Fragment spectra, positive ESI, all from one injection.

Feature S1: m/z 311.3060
(83.086, 3)
(126.091, 15) C7H12NO+
(163.148, 4)
(252.232, 100) C16H30NO+
(311.306, 84) precursor
Result: Composition C19H39N2O+; not identified further. Confidence 1.00. Elutes at 228 s.

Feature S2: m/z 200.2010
(81.075, 1)
(85.101, 1) C6H13+
(88.076, 16) C4H10NO+
(88.969, 1)
(90.977, 1)
(102.091, 10) C5H12NO+
(116.107, 2) C6H14NO+
(128.951, 4)
(130.122, 1) C7H16NO+
(135.946, 1)
(144.139, 1) C8H18NO+
(146.962, 2)
(158.962, 1)
(200.201, 100) precursor
Result: Ion C12H26NO+, likely [M+H]+ of C12H25NO; structure open. Confidence 0.98. Elutes at 285 s.
Chance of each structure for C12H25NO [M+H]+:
Dodecanamide, CCCCCCCCCCCC(N)=O: 0.44
N,N-Dimethyldecanamide, CCCCCCCCCC(=O)N(C)C: 0.05
something else: 0.51

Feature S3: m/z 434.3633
(107.086, 2) C8H11+
(124.112, 22) C8H14N+
(166.123, 8) C10H16NO+
(170.118, 1)
(184.133, 32) C10H18NO2+
(276.196, 1)
(294.206, 1) C17H28NO3+
(416.353, 9) C27H46NO2+
(434.363, 100) precursor
Result: Composition C27H48NO3+; not identified further. Confidence 0.98. Elutes at 306 s.

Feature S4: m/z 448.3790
(79.054, 1) C6H7+
(81.070, 6) C6H9+
(83.086, 3) C6H11+
(93.070, 3) C7H9+
(95.086, 11) C7H11+
(97.101, 1) C7H13+
(107.086, 2) C8H11+
(109.101, 6) C8H13+
(121.101, 2) C9H13+
(123.117, 2) C9H15+
(124.112, 2) C8H14N+
(125.096, 4) C8H13O+
(135.117, 3) C10H15+
(137.132, 1) C10H17+
(149.132, 3) C11H17+
(151.148, 1) C11H19+
(184.133, 10) C10H18NO2+
(207.211, 1) C15H27+
(233.226, 2) C17H29+
(276.196, 1) C17H26NO2+
(416.352, 14) C27H46NO2+
(448.378, 100) precursor
Result: Composition C28H50NO3+; not identified further. Confidence 0.96. Elutes at 338 s.

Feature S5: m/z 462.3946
(81.070, 7) C6H9+
(83.086, 5) C6H11+
(93.070, 4) C7H9+
(95.085, 9) C7H11+
(97.932, 1)
(107.085, 2) C8H11+
(109.101, 8) C8H13+
(123.117, 2) C9H15+
(125.096, 7) C8H13O+
(135.117, 4) C10H15+
(137.132, 2) C10H17+
(149.133, 2) C11H17+
(163.937, 1)
(166.122, 2) C10H16NO+
(167.200, 2)
(184.133, 10) C10H18NO2+
(430.367, 14) C28H48NO2+
(462.394, 100) precursor
Result: Ion formula probably C29H52NO3+. Confidence 0.74. Elutes at 347 s.
Chance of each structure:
CC(=O)OC12CC3CCC4C(CCC5(C)C(C(C)CCCC(C)C)CCC45)C3(C)CC1O2 as [M+NH4]+: 0.13
CC(=O)OC1CC2CCC3C4CCC(C(C)CCCC(C)C)C4(C)CCC3C2(C)C(N)C1O as [M+H]+: 0.05
CC(=O)OC1CC2(C)C(CCC3C2CCC2(C)C(C(C)CCCC(C)C)CCC32)CC1=O as [M+NH4]+: 0.04
something else: 0.78

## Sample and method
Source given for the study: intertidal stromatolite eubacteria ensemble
Acquired on: Q Exactive
Preparation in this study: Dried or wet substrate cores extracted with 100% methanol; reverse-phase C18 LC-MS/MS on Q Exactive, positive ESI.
Material: stromatolite substrate core
Extract: methanol (100%)
Setting: Middle of pool
Time: day 1
Core depth: middle
Method: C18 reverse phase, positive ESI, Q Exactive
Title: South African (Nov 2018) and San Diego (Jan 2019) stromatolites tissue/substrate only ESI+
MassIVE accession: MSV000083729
